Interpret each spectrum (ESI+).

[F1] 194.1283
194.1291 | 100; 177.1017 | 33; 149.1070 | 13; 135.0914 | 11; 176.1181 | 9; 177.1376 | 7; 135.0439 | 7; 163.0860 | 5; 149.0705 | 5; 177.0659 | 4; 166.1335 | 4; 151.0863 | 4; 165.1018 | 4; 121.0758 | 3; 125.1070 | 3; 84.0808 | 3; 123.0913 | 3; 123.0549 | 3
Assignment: The ion is C10H16N3O+. RT = 0.5 min.
Assigned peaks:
194.1291: precursor
177.1017: C10H13N2O+ loss of NH3
176.1181: C10H14N3+ loss of H2O
166.1335: C9H16N3+ loss of CO
165.1018: C9H13N2O+ loss of CH3N
163.0860: C9H11N2O+ loss of CH5N
151.0863: C8H11N2O+ loss of C2H5N
149.1070: C9H13N2+ loss of CH3NO
149.0705: C8H9N2O+ loss of C2H7N
135.0914: C8H11N2+ loss of C2H5NO
125.1070: C7H13N2+ loss of C3H3NO
123.0913: C7H11N2+ loss of C3H5NO
123.0549: C6H7N2O+ loss of C4H9N
121.0758: C7H9N2+ loss of C3H7NO
84.0808: C5H10N+

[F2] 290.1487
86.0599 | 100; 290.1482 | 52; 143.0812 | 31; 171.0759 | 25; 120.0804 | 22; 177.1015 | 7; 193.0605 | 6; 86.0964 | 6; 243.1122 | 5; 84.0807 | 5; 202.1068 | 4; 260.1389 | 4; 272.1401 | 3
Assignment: Likely formula C15H19N3O3 ([M+H]+, ion C15H20N3O3+). RT = 2.0 min.
Candidates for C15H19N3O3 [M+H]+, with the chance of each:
44% O=C(NCC(=O)N1CCc2ccccc21)C1CC(O)CN1
56% not listed
Assigned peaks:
290.1482: precursor
260.1389: C14H18N3O2+ loss of CH2O
243.1122: C14H15N2O2+ loss of CH5NO
193.0605: C9H9N2O3+ loss of C6H11N
177.1015: C10H13N2O+
171.0759: C7H11N2O3+
143.0812: C6H11N2O2+
120.0804: C8H10N+
86.0964: C5H12N+
86.0599: C4H8NO+
84.0807: C5H10N+

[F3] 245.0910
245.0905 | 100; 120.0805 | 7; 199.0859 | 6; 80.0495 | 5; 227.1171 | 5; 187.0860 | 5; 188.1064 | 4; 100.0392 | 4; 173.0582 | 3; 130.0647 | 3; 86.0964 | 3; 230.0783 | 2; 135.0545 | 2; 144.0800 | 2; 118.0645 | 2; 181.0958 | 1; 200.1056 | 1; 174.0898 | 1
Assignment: Tentative composition C13H13N2O3+. RT = 2.9 min.
Assigned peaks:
245.0905: precursor
199.0859: C12H11N2O+ loss of CH2O2
187.0860: C11H11N2O+ loss of C2H2O2
144.0800: C10H10N+
135.0545: C7H7N2O+
130.0647: C9H8N+
120.0805: C8H10N+
118.0645: C8H8N+
100.0392: C4H6NO2+
80.0495: C5H6N+

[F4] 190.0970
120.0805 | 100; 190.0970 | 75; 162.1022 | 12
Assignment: Likely formula C10H11N3O ([M+H]+, ion C10H12N3O+). RT = 1.3 min.
Candidates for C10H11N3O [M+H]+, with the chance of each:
13% 2-amino-4-benzyl-1,4-dihydroimidazol-5-one, NC1=NC(Cc2ccccc2)C(=O)N1
87% not listed
Assigned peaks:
190.0970: precursor
162.1022: C9H12N3+ loss of CO
120.0805: C8H10N+ loss of C2H2N2O

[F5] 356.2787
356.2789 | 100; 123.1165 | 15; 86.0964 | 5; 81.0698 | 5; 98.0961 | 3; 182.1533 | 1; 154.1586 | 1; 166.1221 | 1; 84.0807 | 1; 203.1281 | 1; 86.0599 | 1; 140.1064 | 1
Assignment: The ion is C20H38NO4+. RT = 3.0 min.
Assigned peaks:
356.2789: precursor
182.1533: C11H20NO+
166.1221: C10H16NO+
154.1586: C10H20N+
123.1165: C9H15+
98.0961: C6H12N+
86.0964: C5H12N+
84.0807: C5H10N+
81.0698: C6H9+

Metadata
Sample origin: Homo sapiens
MS platform: Q Exactive
Method: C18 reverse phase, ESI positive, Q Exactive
Material: tooth powder
Extract: methanol-water (1:1)
Clinical group: no disease reported
Title: phase2 1000 teeth
